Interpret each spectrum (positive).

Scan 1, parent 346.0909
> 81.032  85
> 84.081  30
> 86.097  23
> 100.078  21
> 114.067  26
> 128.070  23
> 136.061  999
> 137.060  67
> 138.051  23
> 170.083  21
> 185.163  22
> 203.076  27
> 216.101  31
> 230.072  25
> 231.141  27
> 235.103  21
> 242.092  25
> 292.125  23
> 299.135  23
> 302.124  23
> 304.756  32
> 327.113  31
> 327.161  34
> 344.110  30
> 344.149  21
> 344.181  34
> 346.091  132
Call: Likely formula C11H16N5O6P ([M+H]+, ion C11H17N5O6P+). (p = 0.91). Retention 36 s.
Possible structures for C11H16N5O6P [M+H]+ (probability): 18% COC1CC(n2cnc3c(N)ncnc32)OC1COP(=O)(O)O | 15% COP(=O)(O)OCC1OC(n2cnc3c(N)ncnc32)CC1O | 67% other
Annotated peaks: 137.060 C8H9O2+ | 346.091 precursor

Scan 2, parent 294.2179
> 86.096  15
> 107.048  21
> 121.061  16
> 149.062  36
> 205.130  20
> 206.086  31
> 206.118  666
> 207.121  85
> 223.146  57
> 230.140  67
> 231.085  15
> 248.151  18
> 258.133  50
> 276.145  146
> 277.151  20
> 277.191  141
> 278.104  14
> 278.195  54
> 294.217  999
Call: Likely formula C16H27N3O2 ([M+H]+, ion C16H28N3O2+). (p = 0.92). Retention 38 s.
Annotated peaks: 206.118 C12H16NO2+ (loss of C4H12N2) | 223.146 C12H19N2O2+ (loss of C4H9N) | 277.191 C16H25N2O2+ (loss of NH3) | 294.217 precursor

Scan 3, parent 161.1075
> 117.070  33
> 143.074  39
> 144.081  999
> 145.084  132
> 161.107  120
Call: Likely formula C10H12N2 ([M+H]+, ion C10H13N2+). Class: Indoles and derivatives. (p = 0.97). Retention 101 s.
Possible structures for C10H12N2 [M+H]+ (probability): 20% Tryptamine, NCCc1c[nH]c2ccccc12 | 80% other
Annotated peaks: 144.081 C10H10N+ (loss of NH3) | 161.107 precursor

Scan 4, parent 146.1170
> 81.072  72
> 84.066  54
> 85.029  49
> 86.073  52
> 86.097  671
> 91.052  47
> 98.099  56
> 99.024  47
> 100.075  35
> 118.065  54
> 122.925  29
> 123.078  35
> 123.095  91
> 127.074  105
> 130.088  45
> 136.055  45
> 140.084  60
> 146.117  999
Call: Composition C7H16NO2+; not identified further. Class: Carboxylic acids and derivatives. (p = 0.91). Retention 94 s.
Annotated peaks: 86.097 C5H12N+ (loss of C2H4O2) | 100.075 C5H10NO+ (loss of C2H6O) | 146.117 precursor

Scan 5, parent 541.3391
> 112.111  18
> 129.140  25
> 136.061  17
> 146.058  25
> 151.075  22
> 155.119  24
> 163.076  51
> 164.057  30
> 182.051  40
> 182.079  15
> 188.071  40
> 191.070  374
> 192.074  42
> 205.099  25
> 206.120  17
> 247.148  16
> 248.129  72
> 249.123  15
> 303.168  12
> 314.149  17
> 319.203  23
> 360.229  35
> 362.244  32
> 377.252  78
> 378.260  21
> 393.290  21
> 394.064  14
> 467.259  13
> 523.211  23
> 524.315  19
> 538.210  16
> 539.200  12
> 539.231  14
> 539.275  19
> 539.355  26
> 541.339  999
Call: Likely formula C30H44N4O5 ([M+H]+, ion C30H45N4O5+). (p = 0.92). Retention 122 s.
Annotated peaks: 112.111 C7H14N+ | 136.061 C4H10NO4+ | 151.075 C9H11O2+ | 155.119 C8H15N2O+ | 163.076 C10H11O2+ | 188.071 C11H10NO2+ | 191.070 C11H11O3+ | 247.148 C19H19+ | 248.129 C14H18NO3+ | 314.149 C17H20N3O3+ | 362.244 C20H32N3O3+ (loss of C10H13NO2) | 377.252 C20H33N4O3+ (loss of C10H12O2) | 524.315 C30H42N3O5+ (loss of NH3) | 541.339 precursor

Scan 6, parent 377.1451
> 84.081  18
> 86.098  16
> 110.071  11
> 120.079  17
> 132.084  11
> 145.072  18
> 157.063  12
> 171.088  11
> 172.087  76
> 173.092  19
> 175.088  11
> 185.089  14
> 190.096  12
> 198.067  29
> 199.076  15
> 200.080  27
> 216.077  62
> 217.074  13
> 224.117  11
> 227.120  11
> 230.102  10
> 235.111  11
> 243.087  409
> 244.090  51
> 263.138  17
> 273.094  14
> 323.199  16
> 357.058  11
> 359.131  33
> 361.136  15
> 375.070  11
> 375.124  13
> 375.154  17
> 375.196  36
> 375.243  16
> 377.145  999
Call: Riboflavin, Cc1cc2nc3c(=O)[nH]c(=O)nc-3n(CC(O)C(O)C(O)CO)c2cc1C or a close isomer (C17H20N4O6, [M+H]+). (p = 0.92). Retention 121 s.
Possible structures for C17H20N4O6 [M+H]+ (probability): 45% Riboflavin, Cc1cc2nc3c(=O)[nH]c(=O)nc-3n(CC(O)C(O)C(O)CO)c2cc1C | 55% other
Annotated peaks: 84.081 C5H10N+ | 145.072 C4H9N4O2+ | 172.087 C10H10N3+ | 198.067 C11H8N3O+ (loss of C6H13NO5) | 216.077 C11H10N3O2+ (loss of C6H11NO4) | 263.138 C14H19N2O3+ (loss of C3H2N2O3) | 377.145 precursor

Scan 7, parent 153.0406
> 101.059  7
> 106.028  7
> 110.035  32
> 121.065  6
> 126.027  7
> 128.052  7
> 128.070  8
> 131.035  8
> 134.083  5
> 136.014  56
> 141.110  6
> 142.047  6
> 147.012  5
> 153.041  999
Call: Likely formula C5H4N4O2 ([M+H]+, ion C5H5N4O2+). (p = 0.97). Retention 26 s.
Possible structures for C5H4N4O2 [M+H]+ (probability): 43% Oxypurinol, O=c1nc2[nH][nH]cc-2c(=O)[nH]1 | 57% other
Annotated peaks: 110.035 C4H4N3O+ (loss of HNCO) | 153.041 precursor

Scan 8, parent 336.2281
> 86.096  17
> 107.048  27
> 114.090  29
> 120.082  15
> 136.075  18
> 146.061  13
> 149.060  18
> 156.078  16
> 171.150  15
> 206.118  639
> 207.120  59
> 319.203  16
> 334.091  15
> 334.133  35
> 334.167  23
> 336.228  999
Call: Likely formula C18H29N3O3 ([M+H]+, ion C18H30N3O3+). (p = 0.95). Retention 98 s.
Possible structures for C18H29N3O3 [M+H]+ (probability): 22% CC(=O)NCCCCNCCCNC(=O)CCc1ccc(O)cc1 (in silico) | 78% other
Annotated peaks: 107.048 C7H7O+ | 114.090 C6H12NO+ | 206.118 C12H16NO2+ (loss of C6H14N2O) | 336.228 precursor

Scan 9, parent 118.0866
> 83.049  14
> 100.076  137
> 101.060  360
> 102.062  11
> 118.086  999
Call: Composition C5H12NO2+; not identified further. (p = 1.00). Retention 21 s.
Annotated peaks: 100.076 C5H10NO+ (loss of H2O) | 101.060 C5H9O2+ (loss of NH3) | 118.086 precursor

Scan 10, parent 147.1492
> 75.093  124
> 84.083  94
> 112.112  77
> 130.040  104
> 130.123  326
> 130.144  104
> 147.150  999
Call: Likely formula C7H18N2O ([M+H]+, ion C7H19N2O+). (p = 0.94). Retention 16 s.
Possible structures for C7H18N2O [M+H]+ (probability): 8% 4-(3-aminopropylamino)butan-1-ol, NCCCNCCCCO | 7% 1,7-diaminoheptan-4-ol, NCCCC(O)CCCN | 5% CC(C)NCC(C)(N)CO (in silico) | 80% other
Annotated peaks: 75.093 C3H11N2+ (loss of C4H8O) | 112.112 C7H14N+ (loss of H2O + NH3) | 130.123 C7H16NO+ (loss of NH3) | 147.150 precursor

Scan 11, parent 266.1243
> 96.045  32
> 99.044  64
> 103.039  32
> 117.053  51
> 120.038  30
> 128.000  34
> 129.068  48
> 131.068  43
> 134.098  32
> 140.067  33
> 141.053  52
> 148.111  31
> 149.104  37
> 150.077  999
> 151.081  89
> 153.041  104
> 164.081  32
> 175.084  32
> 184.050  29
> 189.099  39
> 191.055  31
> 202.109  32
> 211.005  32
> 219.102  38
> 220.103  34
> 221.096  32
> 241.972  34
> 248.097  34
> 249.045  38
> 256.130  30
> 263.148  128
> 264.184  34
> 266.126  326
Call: Likely formula C11H15N5O3 ([M+H]+, ion C11H16N5O3+). (p = 0.95). Retention 83 s.
Possible structures for C11H15N5O3 [M+H]+ (probability): 41% N6-Methyl-deoxyadenosine, CNc1ncnc2c1ncn2C1CC(O)C(CO)O1 | 14% 2-(hydroxymethyl)-5-(6-imino-3-methylpurin-9-yl)oxolan-3-ol, Cn1cnc(=N)c2ncn(C3CC(O)C(CO)O3)c21 | 12% 2-(hydroxymethyl)-5-(6-imino-1-methylpurin-9-yl)oxolan-3-ol, Cn1cnc2c(ncn2C2CC(O)C(CO)O2)c1=N | 33% other
Annotated peaks: 99.044 C5H7O2+ (loss of C6H9N5O) | 150.077 C6H8N5+ (loss of C5H8O3) | 153.041 C5H5N4O2+ (loss of C6H11NO) | 266.126 precursor

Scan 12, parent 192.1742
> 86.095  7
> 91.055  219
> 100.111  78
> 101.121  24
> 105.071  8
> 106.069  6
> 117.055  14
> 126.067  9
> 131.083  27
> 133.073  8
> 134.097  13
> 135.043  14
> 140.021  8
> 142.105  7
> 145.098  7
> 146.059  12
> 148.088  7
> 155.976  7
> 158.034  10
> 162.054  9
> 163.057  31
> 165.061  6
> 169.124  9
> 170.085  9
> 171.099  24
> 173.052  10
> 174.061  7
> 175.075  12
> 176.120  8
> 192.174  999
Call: Composition C13H22N+; not identified further. (p = 0.99). Retention 109 s.
Annotated peaks: 91.055 C7H7+ (loss of C6H15N) | 100.111 C6H14N+ (loss of C7H8) | 134.097 C9H12N+ (loss of C4H10) | 192.174 precursor

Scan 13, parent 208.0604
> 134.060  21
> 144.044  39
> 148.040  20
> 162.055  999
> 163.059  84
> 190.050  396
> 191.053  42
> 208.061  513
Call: Composition C10H10NO4+; not identified further. (p = 1.00). Retention 105 s.
Annotated peaks: 162.055 C9H8NO2+ (loss of CH2O2) | 190.050 C10H8NO3+ (loss of H2O) | 208.061 precursor

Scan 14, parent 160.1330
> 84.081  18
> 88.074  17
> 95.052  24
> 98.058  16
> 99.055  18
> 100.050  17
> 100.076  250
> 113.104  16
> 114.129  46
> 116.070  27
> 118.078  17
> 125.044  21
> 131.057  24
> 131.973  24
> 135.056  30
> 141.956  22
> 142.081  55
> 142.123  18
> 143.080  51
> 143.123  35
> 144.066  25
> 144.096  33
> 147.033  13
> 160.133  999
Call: Composition C8H18NO2+; not identified further. (p = 0.97). Retention 27 s.
Annotated peaks: 84.081 C5H10N+ (loss of C3H8O2) | 100.076 C5H10NO+ (loss of C3H8O) | 114.129 C7H16N+ (loss of CH2O2) | 116.070 C5H10NO2+ (loss of C3H8) | 142.123 C8H16NO+ (loss of H2O) | 160.133 precursor

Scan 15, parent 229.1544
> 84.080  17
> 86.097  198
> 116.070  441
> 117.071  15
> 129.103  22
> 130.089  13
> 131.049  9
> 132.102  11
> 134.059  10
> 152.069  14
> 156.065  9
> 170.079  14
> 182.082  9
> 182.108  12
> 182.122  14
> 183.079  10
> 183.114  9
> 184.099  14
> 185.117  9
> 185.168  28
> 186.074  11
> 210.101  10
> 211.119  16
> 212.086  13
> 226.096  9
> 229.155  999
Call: Likely formula C11H20N2O3 ([M+H]+, ion C11H21N2O3+). Class: Carboxylic acids and derivatives. (p = 0.96). Retention 97 s.
Possible structures for C11H20N2O3 [M+H]+ (probability): 9% H-Ile-Pro-OH, CCC(C)C(N)C(=O)N1CCCC1C(=O)O | 9% Leucylproline, CC(C)CC(N)C(=O)N1CCCC1C(=O)O | 82% other
Annotated peaks: 86.097 C5H12N+ (loss of C6H9NO3) | 116.070 C5H10NO2+ (loss of C6H11NO) | 129.103 C6H13N2O+ (loss of C5H8O2) | 229.155 precursor

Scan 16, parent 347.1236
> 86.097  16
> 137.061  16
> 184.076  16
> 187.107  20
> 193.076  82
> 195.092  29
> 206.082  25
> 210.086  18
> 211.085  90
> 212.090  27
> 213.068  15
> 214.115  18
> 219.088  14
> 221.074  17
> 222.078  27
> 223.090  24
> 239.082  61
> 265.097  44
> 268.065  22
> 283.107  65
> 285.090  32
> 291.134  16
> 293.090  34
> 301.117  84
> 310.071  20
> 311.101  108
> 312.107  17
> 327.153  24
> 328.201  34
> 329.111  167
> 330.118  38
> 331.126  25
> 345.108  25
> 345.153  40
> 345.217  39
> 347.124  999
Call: Likely formula C17H18N2O6 ([M+H]+, ion C17H19N2O6+). (p = 0.89). Retention 113 s.
Annotated peaks: 86.097 C5H12N+ | 137.061 C8H9O2+ | 184.076 C12H10NO+ (loss of C5H9NO5) | 193.076 C13H9N2+ (loss of C4H10O6) | 195.092 C13H11N2+ (loss of C4H8O6) | 206.082 C11H12NO3+ (loss of C6H7NO3) | 211.085 C13H11N2O+ (loss of C4H8O5) | 213.068 C12H9N2O2+ (loss of C5H10O4) | 219.088 C9H15O6+ (loss of C8H4N2) | 239.082 C14H11N2O2+ (loss of C3H8O4) | 265.097 C16H13N2O2+ (loss of CH6O4) | 283.107 C16H15N2O3+ (loss of CH2O2 + H2O) | 291.134 C15H19N2O4+ (loss of C2O2) | 301.117 C16H17N2O4+ (loss of CH2O2) | 311.101 C17H15N2O4+ (loss of 2 H2O) | 329.111 C17H17N2O5+ (loss of H2O) | 347.124 precursor

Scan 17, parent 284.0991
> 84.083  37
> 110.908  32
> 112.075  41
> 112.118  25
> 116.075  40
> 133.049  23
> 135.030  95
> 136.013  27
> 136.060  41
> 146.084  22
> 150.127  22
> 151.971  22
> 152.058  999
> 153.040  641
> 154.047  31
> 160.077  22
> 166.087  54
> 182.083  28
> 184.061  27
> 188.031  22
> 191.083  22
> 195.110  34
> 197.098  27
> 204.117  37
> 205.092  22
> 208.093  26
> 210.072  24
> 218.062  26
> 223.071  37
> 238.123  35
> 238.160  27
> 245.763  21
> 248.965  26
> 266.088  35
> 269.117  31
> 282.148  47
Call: Likely formula C10H13N5O5 ([M+H]+, ion C10H14N5O5+). Class: Purine nucleosides. (p = 0.91). Retention 37 s.
Possible structures for C10H13N5O5 [M+H]+ (probability): 40% Guanosine, Nc1nc2c(ncn2C2OC(CO)C(O)C2O)c(=O)[nH]1 | 60% other
Annotated peaks: 112.075 C6H10NO+ (loss of C4H4N4O4) | 135.030 C5H3N4O+ (loss of C5H11NO4) | 136.060 C4H10NO4+ (loss of C6H4N4O) | 152.058 C5H6N5O+ (loss of C5H8O4) | 153.040 C5H5N4O2+ (loss of C5H9NO3)

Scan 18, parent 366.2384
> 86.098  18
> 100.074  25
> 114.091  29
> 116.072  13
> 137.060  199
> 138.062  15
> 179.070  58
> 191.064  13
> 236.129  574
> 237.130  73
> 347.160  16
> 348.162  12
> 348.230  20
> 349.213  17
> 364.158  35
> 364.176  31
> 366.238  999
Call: Likely formula C19H31N3O4 ([M+H]+, ion C19H32N3O4+). (p = 0.93). Retention 107 s.
Possible structures for C19H31N3O4 [M+H]+ (probability): 20% COc1cc(CCC(=O)NCCCNCCCCNC(C)=O)ccc1O (in silico) | 80% other
Annotated peaks: 100.074 C5H10NO+ | 114.091 C6H12NO+ | 137.060 C8H9O2+ | 179.070 C10H11O3+ (loss of C9H21N3O) | 236.129 C13H18NO3+ (loss of C6H14N2O) | 366.238 precursor

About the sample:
Organism: Mus musculus
Instrument: maXis
Run details: treatment: Streptococcus with PIC; material: cecum
Data set: CalTech murine model autism study
Repository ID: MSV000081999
